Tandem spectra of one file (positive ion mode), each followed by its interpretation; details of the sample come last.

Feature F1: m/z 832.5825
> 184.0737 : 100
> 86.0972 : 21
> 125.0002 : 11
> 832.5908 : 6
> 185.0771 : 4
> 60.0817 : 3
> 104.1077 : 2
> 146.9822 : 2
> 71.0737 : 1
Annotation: PC 40:7, C48H82NO8P, [M+H]+; phosphatidylcholine by its class-specific fragments. Sum composition; the individual chains are not resolved. It comes off at 12.1 min.
Peak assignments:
86.0972 C5H12N+
125.0002 C2H6O4P+
184.0737 C5H15NO4P+
832.5908 C48H83NO8P+ (precursor)

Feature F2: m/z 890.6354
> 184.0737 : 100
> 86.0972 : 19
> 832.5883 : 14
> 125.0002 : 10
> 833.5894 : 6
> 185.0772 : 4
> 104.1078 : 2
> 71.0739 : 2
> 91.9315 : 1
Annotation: Unassigned. It comes off at 12.3 min.

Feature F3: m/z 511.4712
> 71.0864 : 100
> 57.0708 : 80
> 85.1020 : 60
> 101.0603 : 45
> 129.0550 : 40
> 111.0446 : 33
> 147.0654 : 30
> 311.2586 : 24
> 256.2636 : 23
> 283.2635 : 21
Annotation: Ion formula C32H63O4+; adduct and structure open. Likely class: Fatty Acyls. It comes off at 12.2 min.
Peak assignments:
57.0708 C4H9+
71.0864 C5H11+
85.1020 C6H13+
101.0603 C5H9O2+
111.0446 C6H7O2+
129.0550 C6H9O3+
147.0654 C6H11O4+
283.2635 C18H35O2+
311.2586 C19H35O3+

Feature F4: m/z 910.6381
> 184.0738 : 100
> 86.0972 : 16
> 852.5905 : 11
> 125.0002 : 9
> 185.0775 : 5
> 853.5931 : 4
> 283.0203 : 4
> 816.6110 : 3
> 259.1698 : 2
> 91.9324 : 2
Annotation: Not annotated. It comes off at 12.3 min.

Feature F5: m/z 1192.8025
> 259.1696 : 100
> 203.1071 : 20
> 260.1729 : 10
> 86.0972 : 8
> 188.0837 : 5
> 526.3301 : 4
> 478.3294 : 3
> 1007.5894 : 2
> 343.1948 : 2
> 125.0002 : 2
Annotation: No annotation. It comes off at 12.3 min.

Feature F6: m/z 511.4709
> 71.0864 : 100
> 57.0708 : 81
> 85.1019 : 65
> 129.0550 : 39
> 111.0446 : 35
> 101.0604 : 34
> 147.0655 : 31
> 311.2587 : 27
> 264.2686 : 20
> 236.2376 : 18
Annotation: Ion formula C32H63O4+; adduct and structure open. Likely class: Fatty Acyls. It comes off at 12.4 min.
Peak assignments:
57.0708 C4H9+
71.0864 C5H11+
85.1019 C6H13+
101.0604 C5H9O2+
111.0446 C6H7O2+
129.0550 C6H9O3+
147.0655 C6H11O4+
311.2587 C19H35O3+

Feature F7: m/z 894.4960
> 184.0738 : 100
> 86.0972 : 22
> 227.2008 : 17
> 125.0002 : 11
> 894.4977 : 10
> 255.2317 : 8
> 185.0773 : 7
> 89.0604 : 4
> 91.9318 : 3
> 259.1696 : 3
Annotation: No confident match or formula. It comes off at 12.3 min.

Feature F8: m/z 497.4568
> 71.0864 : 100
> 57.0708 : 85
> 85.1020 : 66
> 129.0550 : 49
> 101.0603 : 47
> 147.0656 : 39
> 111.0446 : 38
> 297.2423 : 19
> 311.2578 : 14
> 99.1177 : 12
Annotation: Ion formula C31H61O4+; adduct and structure open. It comes off at 12.0 min.
Peak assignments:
57.0708 C4H9+
71.0864 C5H11+
85.1020 C6H13+
99.1177 C7H15+
101.0603 C5H9O2+
111.0446 C6H7O2+
129.0550 C6H9O3+
147.0656 C6H11O4+
297.2423 C18H33O3+
311.2578 C19H35O3+

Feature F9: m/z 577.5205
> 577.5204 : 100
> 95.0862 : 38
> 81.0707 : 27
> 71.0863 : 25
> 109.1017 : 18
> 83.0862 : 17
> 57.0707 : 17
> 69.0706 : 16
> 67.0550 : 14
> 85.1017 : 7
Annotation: Ion formula C37H69O4+; adduct and structure open. It comes off at 12.3 min.
Peak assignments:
57.0707 C4H9+
67.0550 C5H7+
69.0706 C5H9+
71.0863 C5H11+
81.0707 C6H9+
83.0862 C6H11+
85.1017 C6H13+
95.0862 C7H11+
109.1017 C8H13+
577.5204 C37H69O4+ (precursor)

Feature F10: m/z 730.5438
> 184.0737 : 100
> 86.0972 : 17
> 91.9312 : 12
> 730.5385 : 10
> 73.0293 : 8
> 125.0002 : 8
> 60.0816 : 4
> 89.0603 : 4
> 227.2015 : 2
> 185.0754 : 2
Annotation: Ion formula C40H77NO8P+; adduct and structure open. Likely class: Glycerophospholipids. It comes off at 12.1 min.
Peak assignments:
60.0816 C3H10N+
73.0293 C3H5O2+
86.0972 C5H12N+
125.0002 C2H6O4P+
184.0737 C5H15NO4P+
730.5385 C40H77NO8P+ (precursor)

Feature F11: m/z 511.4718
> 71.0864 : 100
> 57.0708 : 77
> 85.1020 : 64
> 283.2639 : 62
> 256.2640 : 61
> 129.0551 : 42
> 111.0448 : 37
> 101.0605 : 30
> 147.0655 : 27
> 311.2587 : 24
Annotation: Ion formula C32H63O4+; adduct and structure open. It comes off at 12.1 min.
Peak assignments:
57.0708 C4H9+
71.0864 C5H11+
85.1020 C6H13+
101.0605 C5H9O2+
111.0448 C6H7O2+
129.0551 C6H9O3+
147.0655 C6H11O4+
283.2639 C18H35O2+
311.2587 C19H35O3+

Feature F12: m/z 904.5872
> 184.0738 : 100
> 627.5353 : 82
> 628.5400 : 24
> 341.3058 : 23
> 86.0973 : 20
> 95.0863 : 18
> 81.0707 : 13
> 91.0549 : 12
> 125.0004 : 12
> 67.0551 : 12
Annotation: Best ion formula, uncertain: C47H87NO13P+. It comes off at 12.3 min.
Peak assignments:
67.0551 C5H7+
81.0707 C6H9+
86.0973 C5H12N+
91.0549 C7H7+
95.0863 C7H11+
125.0004 C2H6O4P+
184.0738 C5H15NO4P+
341.3058 C21H41O3+
627.5353 C41H71O4+

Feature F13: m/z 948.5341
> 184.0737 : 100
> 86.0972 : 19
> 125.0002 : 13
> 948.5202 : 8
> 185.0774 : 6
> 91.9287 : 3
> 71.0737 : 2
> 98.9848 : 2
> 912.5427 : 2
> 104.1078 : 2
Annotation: No annotation. It comes off at 12.1 min.

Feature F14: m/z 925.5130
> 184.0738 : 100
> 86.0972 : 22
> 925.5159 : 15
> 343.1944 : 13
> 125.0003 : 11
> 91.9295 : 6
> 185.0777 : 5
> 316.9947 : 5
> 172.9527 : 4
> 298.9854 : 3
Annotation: Unassigned. It comes off at 12.2 min.

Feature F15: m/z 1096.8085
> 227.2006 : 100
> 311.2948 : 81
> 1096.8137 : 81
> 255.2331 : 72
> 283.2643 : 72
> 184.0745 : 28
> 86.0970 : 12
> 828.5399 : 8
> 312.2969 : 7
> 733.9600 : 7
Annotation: No confident match or formula. It comes off at 12.0 min.

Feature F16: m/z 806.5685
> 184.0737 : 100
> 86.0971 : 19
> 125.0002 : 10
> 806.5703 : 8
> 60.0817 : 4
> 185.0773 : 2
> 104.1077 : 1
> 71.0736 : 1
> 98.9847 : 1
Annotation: PC 38:6, C46H80NO8P, [M+H]+; phosphatidylcholine by its class-specific fragments. Only the total of carbons and double bonds is known. It comes off at 12.1 min.
Peak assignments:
86.0971 C5H12N+
125.0002 C2H6O4P+
184.0737 C5H15NO4P+
806.5703 C46H81NO8P+ (precursor)

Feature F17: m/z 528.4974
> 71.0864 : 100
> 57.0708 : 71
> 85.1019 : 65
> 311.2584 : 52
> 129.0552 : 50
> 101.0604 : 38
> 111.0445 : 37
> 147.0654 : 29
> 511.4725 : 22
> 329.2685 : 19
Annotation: Ion formula C32H66NO4+; adduct and structure open. Likely class: Fatty Acyls. It comes off at 12.3 min.
Peak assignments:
57.0708 C4H9+
71.0864 C5H11+
85.1019 C6H13+
101.0604 C5H9O2+
111.0445 C6H7O2+
129.0552 C6H9O3+
147.0654 C6H11O4+
329.2685 C19H37O4+
511.4725 C32H63O4+ (NH3 lost)

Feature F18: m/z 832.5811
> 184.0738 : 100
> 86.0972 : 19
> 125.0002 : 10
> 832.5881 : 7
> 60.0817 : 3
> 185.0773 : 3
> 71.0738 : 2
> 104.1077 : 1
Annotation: PC 40:7, C48H82NO8P, [M+H]+; phosphatidylcholine by its class-specific fragments. It comes off at 12.2 min.
Peak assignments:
86.0972 C5H12N+
125.0002 C2H6O4P+
184.0738 C5H15NO4P+
832.5881 C48H83NO8P+ (precursor)

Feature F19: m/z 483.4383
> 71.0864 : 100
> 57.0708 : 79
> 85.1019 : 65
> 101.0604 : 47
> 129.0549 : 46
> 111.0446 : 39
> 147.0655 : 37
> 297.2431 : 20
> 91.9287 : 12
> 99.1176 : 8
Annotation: Likely formula C30H58O4 ([M+H]+, ion C30H59O4+). Likely class: Fatty Acyls. It comes off at 12.3 min.
Chance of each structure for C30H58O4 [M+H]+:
bis(10-methylundecyl) hexanedioate, CC(C)CCCCCCCCCOC(=O)CCCCC(=O)OCCCCCCCCCC(C)C 0.24
didodecyl hexanedioate, CCCCCCCCCCCCOC(=O)CCCCC(=O)OCCCCCCCCCCCC 0.09
bis(2-ethyldecyl) hexanedioate, CCCCCCCCC(CC)COC(=O)CCCCC(=O)OCC(CC)CCCCCCCC 0.05
bis(2-butyloctyl) hexanedioate, CCCCCCC(CCCC)COC(=O)CCCCC(=O)OCC(CCCC)CCCCCC 0.04
other 0.58
Peak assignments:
57.0708 C4H9+
71.0864 C5H11+
85.1019 C6H13+
99.1176 C7H15+
101.0604 C5H9O2+
111.0446 C6H7O2+
129.0549 C6H9O3+
147.0655 C6H11O4+
297.2431 C18H33O3+

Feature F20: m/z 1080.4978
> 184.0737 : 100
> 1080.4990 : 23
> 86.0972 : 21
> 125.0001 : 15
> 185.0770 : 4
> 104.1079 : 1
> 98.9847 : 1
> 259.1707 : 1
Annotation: No confident match or formula. It comes off at 12.1 min.

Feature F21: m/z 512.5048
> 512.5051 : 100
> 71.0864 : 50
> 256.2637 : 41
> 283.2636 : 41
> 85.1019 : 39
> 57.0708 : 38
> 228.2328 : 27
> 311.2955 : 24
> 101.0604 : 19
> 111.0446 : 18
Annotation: Ion formula C32H66NO3+; adduct and structure open. It comes off at 12.2 min.
Peak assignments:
57.0708 C4H9+
71.0864 C5H11+
85.1019 C6H13+
101.0604 C5H9O2+
111.0446 C6H7O2+
228.2328 C14H30NO+
256.2637 C16H34NO+
283.2636 C18H35O2+
311.2955 C20H39O2+
512.5051 C32H66NO3+ (precursor)

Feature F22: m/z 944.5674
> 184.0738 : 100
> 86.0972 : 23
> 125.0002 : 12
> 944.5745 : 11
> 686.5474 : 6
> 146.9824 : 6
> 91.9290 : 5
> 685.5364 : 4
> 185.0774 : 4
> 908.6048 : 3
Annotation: Not annotated. It comes off at 12.1 min.

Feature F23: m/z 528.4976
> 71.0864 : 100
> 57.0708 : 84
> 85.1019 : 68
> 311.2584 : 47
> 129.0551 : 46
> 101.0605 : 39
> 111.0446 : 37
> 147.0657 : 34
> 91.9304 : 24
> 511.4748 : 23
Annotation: Ion formula C32H66NO4+; adduct and structure open. It comes off at 12.1 min.
Peak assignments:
57.0708 C4H9+
71.0864 C5H11+
85.1019 C6H13+
101.0605 C5H9O2+
111.0446 C6H7O2+
129.0551 C6H9O3+
147.0657 C6H11O4+
511.4748 C32H63O4+ (NH3 lost)

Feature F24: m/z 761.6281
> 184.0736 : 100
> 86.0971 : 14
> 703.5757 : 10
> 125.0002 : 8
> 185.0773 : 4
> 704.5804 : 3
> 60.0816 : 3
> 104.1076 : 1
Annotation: Not annotated. It comes off at 12.2 min.

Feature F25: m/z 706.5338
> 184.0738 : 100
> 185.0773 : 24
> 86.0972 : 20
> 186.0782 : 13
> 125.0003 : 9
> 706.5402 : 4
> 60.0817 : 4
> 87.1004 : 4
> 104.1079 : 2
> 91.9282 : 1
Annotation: C38H76NO8P, seen as [M+H]+: PC 30:0. Only the total of carbons and double bonds is known. Compound class: phosphatidylcholine. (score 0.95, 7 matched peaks). It comes off at 12.3 min.
Peak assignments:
60.0817 C3H10N+
86.0972 C5H12N+
104.1079 C5H14NO+
125.0003 C2H6O4P+
184.0738 C5H15NO4P+
706.5402 C38H77NO8P+ (precursor)

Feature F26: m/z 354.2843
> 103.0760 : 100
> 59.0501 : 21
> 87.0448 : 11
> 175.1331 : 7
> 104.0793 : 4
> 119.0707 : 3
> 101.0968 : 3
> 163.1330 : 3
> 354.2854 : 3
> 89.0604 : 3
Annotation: Likely formula C17H36O6 ([M+NH4]+, ion C17H40NO6+). Likely class: Organooxygen compounds. It comes off at 12.1 min.
Chance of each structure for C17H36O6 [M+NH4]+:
CCCCOCCOCCOCOCCOCCOCCCC 0.42
other 0.58
Peak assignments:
59.0501 C3H7O+
87.0448 C4H7O2+
103.0760 C5H11O2+
175.1331 C9H19O3+
354.2854 C17H40NO6+ (precursor)

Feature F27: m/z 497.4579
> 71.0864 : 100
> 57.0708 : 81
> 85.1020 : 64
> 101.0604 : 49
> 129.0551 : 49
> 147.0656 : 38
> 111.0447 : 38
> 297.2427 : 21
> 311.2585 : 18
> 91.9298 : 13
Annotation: Ion formula C31H61O4+; adduct and structure open. Likely class: Fatty Acyls. It comes off at 12.3 min.
Peak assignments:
57.0708 C4H9+
71.0864 C5H11+
85.1020 C6H13+
101.0604 C5H9O2+
111.0447 C6H7O2+
129.0551 C6H9O3+
147.0656 C6H11O4+
297.2427 C18H33O3+
311.2585 C19H35O3+

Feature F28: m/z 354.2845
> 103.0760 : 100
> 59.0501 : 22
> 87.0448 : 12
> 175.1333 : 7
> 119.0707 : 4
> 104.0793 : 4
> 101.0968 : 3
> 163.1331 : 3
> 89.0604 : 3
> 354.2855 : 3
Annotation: Likely formula C17H36O6 ([M+NH4]+, ion C17H40NO6+). Likely class: Organooxygen compounds. It comes off at 12.3 min.
Chance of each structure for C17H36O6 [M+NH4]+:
CCCCOCCOCCOCOCCOCCOCCCC 0.42
other 0.58
Peak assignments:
59.0501 C3H7O+
87.0448 C4H7O2+
103.0760 C5H11O2+
175.1333 C9H19O3+
354.2855 C17H40NO6+ (precursor)

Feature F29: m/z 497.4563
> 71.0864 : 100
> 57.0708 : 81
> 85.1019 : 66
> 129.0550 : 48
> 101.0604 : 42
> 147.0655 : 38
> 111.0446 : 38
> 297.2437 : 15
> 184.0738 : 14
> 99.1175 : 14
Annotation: Ion formula C31H61O4+; adduct and structure open. Likely class: Fatty Acyls. It comes off at 12.2 min.
Peak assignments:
57.0708 C4H9+
71.0864 C5H11+
85.1019 C6H13+
99.1175 C7H15+
101.0604 C5H9O2+
111.0446 C6H7O2+
129.0550 C6H9O3+
147.0655 C6H11O4+
297.2437 C18H33O3+

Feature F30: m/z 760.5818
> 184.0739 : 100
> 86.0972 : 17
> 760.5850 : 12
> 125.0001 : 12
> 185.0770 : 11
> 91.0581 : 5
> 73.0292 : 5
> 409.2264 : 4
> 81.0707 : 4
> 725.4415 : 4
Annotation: PC 34:1, C42H82NO8P, [M+H]+; phosphatidylcholine by its class-specific fragments. Sum composition; the individual chains are not resolved. It comes off at 12.1 min.
Peak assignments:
73.0292 C3H5O2+
81.0707 C6H9+
86.0972 C5H12N+
125.0001 C2H6O4P+
184.0739 C5H15NO4P+
760.5850 C42H83NO8P+ (precursor)

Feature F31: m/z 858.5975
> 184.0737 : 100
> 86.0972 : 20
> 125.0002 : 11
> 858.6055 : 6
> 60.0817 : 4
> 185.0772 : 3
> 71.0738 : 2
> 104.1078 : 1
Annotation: Level 3: PC 42:8 | C50H84NO8P | [M+H]+. It comes off at 12.2 min.
Peak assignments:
86.0972 C5H12N+
125.0002 C2H6O4P+
184.0737 C5H15NO4P+
858.6055 C50H85NO8P+ (precursor)

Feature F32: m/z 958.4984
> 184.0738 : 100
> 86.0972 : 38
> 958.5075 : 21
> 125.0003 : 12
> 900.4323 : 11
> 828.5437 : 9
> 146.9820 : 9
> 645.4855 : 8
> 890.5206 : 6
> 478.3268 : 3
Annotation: Unassigned. It comes off at 12.1 min.

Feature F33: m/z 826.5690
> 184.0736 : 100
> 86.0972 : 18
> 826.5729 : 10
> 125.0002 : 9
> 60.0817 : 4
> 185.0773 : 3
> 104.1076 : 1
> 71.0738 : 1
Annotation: No annotation. It comes off at 12.2 min.

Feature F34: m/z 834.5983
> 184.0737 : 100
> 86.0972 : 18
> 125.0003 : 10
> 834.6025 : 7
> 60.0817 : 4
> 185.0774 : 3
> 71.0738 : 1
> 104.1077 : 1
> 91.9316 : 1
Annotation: PC 40:6, C48H84NO8P, [M+H]+; phosphatidylcholine by its class-specific fragments. Sum composition; the individual chains are not resolved. It comes off at 12.5 min.
Peak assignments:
86.0972 C5H12N+
125.0003 C2H6O4P+
184.0737 C5H15NO4P+
834.6025 C48H85NO8P+ (precursor)

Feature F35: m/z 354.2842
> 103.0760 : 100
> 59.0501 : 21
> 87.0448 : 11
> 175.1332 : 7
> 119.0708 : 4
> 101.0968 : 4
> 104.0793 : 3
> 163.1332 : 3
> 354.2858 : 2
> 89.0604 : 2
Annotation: Likely formula C17H36O6 ([M+NH4]+, ion C17H40NO6+). Likely class: Organooxygen compounds. It comes off at 12.4 min.
Chance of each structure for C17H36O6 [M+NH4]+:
CCCCOCCOCCOCOCCOCCOCCCC 0.42
other 0.58
Peak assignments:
59.0501 C3H7O+
87.0448 C4H7O2+
103.0760 C5H11O2+
175.1332 C9H19O3+
354.2858 C17H40NO6+ (precursor)

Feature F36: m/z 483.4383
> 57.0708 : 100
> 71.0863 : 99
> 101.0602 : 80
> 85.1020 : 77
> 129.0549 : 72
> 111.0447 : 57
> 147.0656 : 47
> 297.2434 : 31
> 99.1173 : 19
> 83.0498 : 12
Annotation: Likely formula C30H58O4 ([M+H]+, ion C30H59O4+). Likely class: Fatty Acyls. It comes off at 12.1 min.
Chance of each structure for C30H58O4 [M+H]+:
bis(10-methylundecyl) hexanedioate, CC(C)CCCCCCCCCOC(=O)CCCCC(=O)OCCCCCCCCCC(C)C 0.24
didodecyl hexanedioate, CCCCCCCCCCCCOC(=O)CCCCC(=O)OCCCCCCCCCCCC 0.09
bis(2-ethyldecyl) hexanedioate, CCCCCCCCC(CC)COC(=O)CCCCC(=O)OCC(CC)CCCCCCCC 0.05
bis(2-butyloctyl) hexanedioate, CCCCCCC(CCCC)COC(=O)CCCCC(=O)OCC(CCCC)CCCCCC 0.04
other 0.58
Peak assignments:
57.0708 C4H9+
71.0863 C5H11+
83.0498 C5H7O+
85.1020 C6H13+
99.1173 C7H15+
101.0602 C5H9O2+
111.0447 C6H7O2+
129.0549 C6H9O3+
147.0656 C6H11O4+
297.2434 C18H33O3+

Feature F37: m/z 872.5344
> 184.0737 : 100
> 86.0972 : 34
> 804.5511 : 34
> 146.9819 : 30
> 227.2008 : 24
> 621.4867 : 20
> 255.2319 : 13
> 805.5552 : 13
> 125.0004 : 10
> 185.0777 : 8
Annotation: No confident match or formula. It comes off at 12.3 min.

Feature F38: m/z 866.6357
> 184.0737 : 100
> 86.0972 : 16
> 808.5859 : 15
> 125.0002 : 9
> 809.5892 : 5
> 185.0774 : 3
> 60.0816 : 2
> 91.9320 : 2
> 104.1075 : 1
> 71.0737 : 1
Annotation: No annotation. It comes off at 12.4 min.

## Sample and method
Species: Homo sapiens
Acquired on: Q-Exactive
Preparation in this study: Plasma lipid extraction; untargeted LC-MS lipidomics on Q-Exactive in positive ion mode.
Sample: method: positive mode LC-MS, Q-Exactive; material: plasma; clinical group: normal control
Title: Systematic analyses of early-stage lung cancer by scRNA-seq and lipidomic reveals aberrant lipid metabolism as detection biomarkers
